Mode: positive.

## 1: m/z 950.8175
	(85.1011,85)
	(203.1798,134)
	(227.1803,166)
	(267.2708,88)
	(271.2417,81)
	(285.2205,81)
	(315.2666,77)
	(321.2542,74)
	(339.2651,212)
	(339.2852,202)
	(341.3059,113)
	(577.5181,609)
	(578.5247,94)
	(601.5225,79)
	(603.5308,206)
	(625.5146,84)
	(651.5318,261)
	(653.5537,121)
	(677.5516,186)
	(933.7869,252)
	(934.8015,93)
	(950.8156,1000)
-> triacylglycerol; TG 58:7; C61H104O6; [M+NH4]+.
Peak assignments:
85.1011 C6H13+
203.1798 C15H23+
271.2417 C20H31+
285.2205 C20H29O+
315.2666 C22H35O+
341.3059 C21H41O3+
577.5181 C37H69O4+
601.5225 C42H67NO+•
651.5318 C43H71O4+
677.5516 C45H73O4+
933.7869 C61H105O6+
950.8156 precursor

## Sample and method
Organism: Homo sapiens
Mass spectrometer: 6545 Q-TOF LC/MS
Dose: 10 uL injection
Title: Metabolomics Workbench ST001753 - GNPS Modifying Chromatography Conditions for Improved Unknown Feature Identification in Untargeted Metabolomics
